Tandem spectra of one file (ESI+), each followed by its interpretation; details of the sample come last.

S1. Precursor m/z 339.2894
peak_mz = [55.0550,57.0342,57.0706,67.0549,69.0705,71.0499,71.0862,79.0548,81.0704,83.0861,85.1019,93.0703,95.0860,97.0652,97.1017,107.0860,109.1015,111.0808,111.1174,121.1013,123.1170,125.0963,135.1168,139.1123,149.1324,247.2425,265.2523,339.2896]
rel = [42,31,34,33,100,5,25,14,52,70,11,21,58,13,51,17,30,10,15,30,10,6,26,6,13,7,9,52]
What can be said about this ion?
Fragments: 83.0861 C6H11+, 69.0705 C5H9+. Composition C21H39O3+; not identified further. Likely class: Glycerolipids. Observed at 843 s.

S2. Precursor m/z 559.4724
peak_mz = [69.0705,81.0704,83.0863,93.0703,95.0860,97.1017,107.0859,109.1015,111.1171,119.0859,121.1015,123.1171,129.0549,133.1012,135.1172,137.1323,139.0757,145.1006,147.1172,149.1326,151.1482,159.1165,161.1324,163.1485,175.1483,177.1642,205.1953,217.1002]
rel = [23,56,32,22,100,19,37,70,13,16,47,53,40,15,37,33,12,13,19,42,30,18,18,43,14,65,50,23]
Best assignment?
Fragments: 177.1642 C13H21+, 109.1015 C8H13+, 95.0860 C7H11+. Composition C36H63O4+; not identified further. Observed at 877 s.

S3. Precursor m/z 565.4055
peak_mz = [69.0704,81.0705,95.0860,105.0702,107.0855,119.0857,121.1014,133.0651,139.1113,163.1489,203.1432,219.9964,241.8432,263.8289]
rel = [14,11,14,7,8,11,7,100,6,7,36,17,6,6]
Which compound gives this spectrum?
Peaks explained: 203.1432 C14H19O+, 133.0651 C9H9O+. [M+H]+ of C40H52O2: Canthaxanthin (Euglenanone), CC(C=CC=C(C)C=CC1=C(C)C(=O)CCC1(C)C)=CC=CC=C(C)C=CC=C(C)C=CC1=C(C)C(=O)CCC1(C)C, or an isomer much like it. Likely class: Prenol lipids. Observed at 874 s.
Structure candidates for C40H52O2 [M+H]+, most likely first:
- Canthaxanthin (Euglenanone), CC(C=CC=C(C)C=CC1=C(C)C(=O)CCC1(C)C)=CC=CC=C(C)C=CC=C(C)C=CC1=C(C)C(=O)CCC1(C)C 41%
- CC(C=CC=C(C)C=CC1=CC(=O)C(C)CC1(C)C)=CC=CC=C(C)C=CC=C(C)C=CC1=C(C)C(=O)CCC1(C)C 6%
- CC(C=CC=C(C)C=CC1=C(C)C(=O)CCC1(C)C)=CC=CC=C(C)C=CC=C(C)C=CC1=C(C)CCC(=O)C1(C)C 3%
- CC(C)=CCC(=O)C(C)=CC=CC(C)=CC=CC(C)=CC=CC=C(C)C=CC=C(C)C=CC1=C(C)C(=O)CCC1(C)C 3%
- not listed 47%

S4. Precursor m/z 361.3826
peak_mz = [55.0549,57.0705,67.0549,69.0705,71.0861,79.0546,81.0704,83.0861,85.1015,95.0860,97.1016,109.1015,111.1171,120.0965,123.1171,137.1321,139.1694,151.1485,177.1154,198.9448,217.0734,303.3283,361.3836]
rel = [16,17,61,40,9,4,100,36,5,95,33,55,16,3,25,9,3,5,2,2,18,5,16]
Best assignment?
Composition C26H49+; not identified further. Observed at 816 s.

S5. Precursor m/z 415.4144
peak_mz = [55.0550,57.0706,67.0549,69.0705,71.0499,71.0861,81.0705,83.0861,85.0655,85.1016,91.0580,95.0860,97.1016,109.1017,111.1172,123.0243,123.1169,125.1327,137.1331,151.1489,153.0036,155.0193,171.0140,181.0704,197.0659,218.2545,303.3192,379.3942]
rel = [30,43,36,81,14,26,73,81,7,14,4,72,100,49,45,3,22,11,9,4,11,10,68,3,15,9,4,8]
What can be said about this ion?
Fragments: 109.1017 C8H13+, 97.1016 C7H13+, 95.0860 C7H11+, 83.0861 C6H11+, 81.0705 C6H9+, 69.0705 C5H9+. Ion C26H55O3+, likely [M+H]+ of C26H54O3; structure open. Likely class: Fatty Acyls. Observed at 817 s.

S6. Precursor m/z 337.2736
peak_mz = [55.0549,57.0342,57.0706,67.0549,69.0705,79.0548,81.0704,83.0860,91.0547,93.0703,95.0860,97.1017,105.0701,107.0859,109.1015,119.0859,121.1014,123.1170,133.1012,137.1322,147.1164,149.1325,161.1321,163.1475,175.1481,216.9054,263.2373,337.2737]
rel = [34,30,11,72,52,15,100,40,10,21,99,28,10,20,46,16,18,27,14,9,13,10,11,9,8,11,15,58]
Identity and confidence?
Composition C21H37O3+; not identified further. Observed at 832 s.

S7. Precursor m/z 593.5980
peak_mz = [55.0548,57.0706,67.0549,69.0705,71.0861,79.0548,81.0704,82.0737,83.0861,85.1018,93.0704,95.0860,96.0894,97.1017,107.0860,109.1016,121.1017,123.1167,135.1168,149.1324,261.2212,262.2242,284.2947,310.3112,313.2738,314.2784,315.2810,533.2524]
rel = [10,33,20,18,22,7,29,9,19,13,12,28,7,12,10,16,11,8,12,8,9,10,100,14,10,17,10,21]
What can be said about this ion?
Fragments: 284.2947 C18H38NO+, 57.0706 C4H9+. Ion C38H77N2O2+, likely [M+H]+ of C38H76N2O2; structure open. Observed at 787 s.

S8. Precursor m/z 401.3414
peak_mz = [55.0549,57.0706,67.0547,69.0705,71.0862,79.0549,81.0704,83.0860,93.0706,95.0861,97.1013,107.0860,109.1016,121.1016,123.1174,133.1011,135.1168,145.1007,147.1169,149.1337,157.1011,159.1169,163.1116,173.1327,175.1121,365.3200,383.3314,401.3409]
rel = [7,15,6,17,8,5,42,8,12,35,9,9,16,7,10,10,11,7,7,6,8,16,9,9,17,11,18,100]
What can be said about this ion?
Peaks explained: 383.3314 C27H43O+, 95.0861 C7H11+, 81.0704 C6H9+, 69.0705 C5H9+. Composition C27H45O2+; not identified further. Likely class: Steroids and steroid derivatives. Observed at 828 s.

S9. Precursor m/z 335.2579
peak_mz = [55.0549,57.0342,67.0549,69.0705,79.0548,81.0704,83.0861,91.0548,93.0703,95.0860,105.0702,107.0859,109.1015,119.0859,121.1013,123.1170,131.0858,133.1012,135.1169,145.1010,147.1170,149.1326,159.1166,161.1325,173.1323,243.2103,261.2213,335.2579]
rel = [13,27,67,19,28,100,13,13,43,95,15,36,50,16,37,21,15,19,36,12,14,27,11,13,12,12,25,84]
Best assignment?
Peaks explained: 95.0860 C7H11+, 81.0704 C6H9+. Composition C21H35O3+; not identified further. Observed at 788 s.

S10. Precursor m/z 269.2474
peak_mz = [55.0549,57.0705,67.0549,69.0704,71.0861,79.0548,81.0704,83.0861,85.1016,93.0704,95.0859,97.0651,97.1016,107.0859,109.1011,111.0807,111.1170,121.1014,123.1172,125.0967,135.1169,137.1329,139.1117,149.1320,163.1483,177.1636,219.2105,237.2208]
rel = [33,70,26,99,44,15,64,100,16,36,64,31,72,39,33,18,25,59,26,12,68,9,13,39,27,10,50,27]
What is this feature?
Fragments: 97.1016 C7H13+, 83.0861 C6H11+, 69.0704 C5H9+. Composition C17H33O2+; not identified further. Likely class: Fatty Acyls. Observed at 795 s.
Structure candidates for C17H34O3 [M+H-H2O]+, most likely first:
- methyl 7-hydroxyhexadecanoate, CCCCCCCCCC(O)CCCCCC(=O)OC 7%
- methyl 10-hydroxyhexadecanoate, CCCCCCC(O)CCCCCCCCC(=O)OC 7%
- methyl 8-hydroxyhexadecanoate, CCCCCCCCC(O)CCCCCCC(=O)OC 6%
- methyl 6-hydroxyhexadecanoate, CCCCCCCCCCC(O)CCCCC(=O)OC 5%
- methyl 9-hydroxyhexadecanoate, CCCCCCCC(O)CCCCCCCC(=O)OC 3%
- not listed 72%

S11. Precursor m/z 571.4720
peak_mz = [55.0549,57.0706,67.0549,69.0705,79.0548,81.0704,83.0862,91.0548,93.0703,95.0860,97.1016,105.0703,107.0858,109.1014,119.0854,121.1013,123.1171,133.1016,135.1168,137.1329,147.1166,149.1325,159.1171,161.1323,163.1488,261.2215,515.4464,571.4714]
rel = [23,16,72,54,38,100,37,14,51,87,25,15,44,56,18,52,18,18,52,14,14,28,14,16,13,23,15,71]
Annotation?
Fragments: 95.0860 C7H11+, 81.0704 C6H9+, 67.0549 C5H7+. Composition C37H63O4+; not identified further. Likely class: Glycerolipids. Observed at 886 s.

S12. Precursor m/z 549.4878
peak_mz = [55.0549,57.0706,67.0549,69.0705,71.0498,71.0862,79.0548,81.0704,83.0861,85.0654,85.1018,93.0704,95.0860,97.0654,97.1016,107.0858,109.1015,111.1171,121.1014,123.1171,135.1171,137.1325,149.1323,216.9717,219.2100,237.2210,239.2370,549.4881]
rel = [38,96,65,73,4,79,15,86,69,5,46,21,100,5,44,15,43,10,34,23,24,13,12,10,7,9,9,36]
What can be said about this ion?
Peaks explained: 95.0860 C7H11+, 83.0861 C6H11+, 81.0704 C6H9+, 71.0862 C5H11+, 69.0705 C5H9+, 57.0706 C4H9+. Composition C35H65O4+; not identified further. Likely class: Glycerolipids. Observed at 870 s.

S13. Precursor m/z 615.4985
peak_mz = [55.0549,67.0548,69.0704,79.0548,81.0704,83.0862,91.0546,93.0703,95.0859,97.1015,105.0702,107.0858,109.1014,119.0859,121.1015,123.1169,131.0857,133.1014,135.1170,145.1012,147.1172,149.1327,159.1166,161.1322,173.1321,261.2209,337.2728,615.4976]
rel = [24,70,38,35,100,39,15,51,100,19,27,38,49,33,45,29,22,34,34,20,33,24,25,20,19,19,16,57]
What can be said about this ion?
Assigned ions: 121.1015 C9H13+, 109.1014 C8H13+, 95.0859 C7H11+, 93.0703 C7H9+, 81.0704 C6H9+, 67.0548 C5H7+. Ion C39H67O5+, likely [M+H]+ of C39H66O5; structure open. Likely class: Glycerolipids. Observed at 825 s.

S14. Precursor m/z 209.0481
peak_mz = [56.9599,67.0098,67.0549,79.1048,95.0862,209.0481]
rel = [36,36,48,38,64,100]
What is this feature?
Not annotated. Observed at 779 s.

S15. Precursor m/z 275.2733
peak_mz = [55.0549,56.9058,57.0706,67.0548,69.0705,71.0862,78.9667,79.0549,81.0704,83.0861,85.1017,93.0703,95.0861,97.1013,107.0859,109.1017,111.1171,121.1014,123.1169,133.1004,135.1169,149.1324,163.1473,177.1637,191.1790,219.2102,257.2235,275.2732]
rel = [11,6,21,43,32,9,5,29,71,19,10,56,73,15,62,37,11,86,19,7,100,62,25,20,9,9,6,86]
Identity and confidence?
Composition C20H35+; not identified further. Observed at 788 s.

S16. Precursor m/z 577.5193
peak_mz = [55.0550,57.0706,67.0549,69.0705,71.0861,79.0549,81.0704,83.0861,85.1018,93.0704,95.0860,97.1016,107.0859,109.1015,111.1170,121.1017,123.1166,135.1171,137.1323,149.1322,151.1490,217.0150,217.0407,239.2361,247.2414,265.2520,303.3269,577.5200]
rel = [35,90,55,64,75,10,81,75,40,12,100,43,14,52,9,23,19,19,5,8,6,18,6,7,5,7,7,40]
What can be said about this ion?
Fragment formulas: 95.0860 C7H11+, 57.0706 C4H9+. Composition C37H69O4+; not identified further. Likely class: Glycerolipids. Observed at 844 s.

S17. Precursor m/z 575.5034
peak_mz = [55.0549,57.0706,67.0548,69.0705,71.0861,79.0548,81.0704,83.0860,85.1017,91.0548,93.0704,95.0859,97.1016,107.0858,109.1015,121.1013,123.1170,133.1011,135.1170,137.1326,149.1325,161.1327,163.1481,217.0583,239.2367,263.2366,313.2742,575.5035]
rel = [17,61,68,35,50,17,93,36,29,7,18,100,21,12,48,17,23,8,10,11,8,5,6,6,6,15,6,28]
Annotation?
Peaks explained: 95.0859 C7H11+, 81.0704 C6H9+. Composition C37H67O4+; not identified further. Likely class: Glycerolipids. Observed at 893 s.

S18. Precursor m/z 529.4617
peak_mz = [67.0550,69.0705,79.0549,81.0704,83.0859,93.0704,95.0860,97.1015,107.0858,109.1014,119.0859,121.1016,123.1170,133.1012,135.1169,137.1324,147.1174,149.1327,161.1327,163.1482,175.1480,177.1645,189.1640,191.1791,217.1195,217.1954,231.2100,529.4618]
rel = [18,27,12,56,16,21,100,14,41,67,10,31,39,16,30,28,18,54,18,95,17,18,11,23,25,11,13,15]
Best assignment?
Fragments: 163.1482 C12H19+, 109.1014 C8H13+, 95.0860 C7H11+, 81.0704 C6H9+. Composition C35H61O3+; not identified further. Likely class: Prenol lipids. Observed at 788 s.

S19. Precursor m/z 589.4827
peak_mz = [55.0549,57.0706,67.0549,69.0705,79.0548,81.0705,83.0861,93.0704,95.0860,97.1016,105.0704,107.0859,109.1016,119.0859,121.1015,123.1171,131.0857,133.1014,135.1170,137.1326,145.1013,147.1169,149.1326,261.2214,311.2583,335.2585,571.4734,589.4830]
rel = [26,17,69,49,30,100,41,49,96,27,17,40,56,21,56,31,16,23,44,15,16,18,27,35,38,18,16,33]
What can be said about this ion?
Fragments: 95.0860 C7H11+, 81.0705 C6H9+, 67.0549 C5H7+. Ion formula probably C37H65O5+. Observed at 884 s.

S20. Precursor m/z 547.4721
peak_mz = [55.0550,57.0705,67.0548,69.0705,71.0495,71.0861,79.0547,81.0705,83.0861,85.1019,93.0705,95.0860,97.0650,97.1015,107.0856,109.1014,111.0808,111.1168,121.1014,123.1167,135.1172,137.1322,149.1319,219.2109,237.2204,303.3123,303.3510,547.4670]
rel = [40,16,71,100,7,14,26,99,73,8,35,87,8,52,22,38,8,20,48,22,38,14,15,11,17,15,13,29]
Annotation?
Main product ions: 95.0860 C7H11+, 83.0861 C6H11+, 81.0705 C6H9+, 69.0705 C5H9+. Ion C35H63O4+, likely [M+H-H2O]+ of C35H64O5; structure open. Likely class: Glycerolipids. Observed at 858 s.

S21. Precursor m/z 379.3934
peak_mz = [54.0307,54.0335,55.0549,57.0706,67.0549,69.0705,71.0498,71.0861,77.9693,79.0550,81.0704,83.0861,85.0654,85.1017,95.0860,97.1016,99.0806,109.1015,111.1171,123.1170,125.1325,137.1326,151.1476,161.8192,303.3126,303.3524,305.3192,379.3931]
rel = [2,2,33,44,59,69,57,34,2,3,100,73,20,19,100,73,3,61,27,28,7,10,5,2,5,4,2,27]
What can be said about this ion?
Peaks explained: 95.0860 C7H11+, 81.0704 C6H9+. Composition C26H51O+; not identified further. Observed at 814 s.

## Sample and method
Species: Nostoc punctiforme PCC 73102
Instrument: Q Exactive HF
Material: cell pellet
Extract: 80% methanol
Setting: shaking flask culture
Data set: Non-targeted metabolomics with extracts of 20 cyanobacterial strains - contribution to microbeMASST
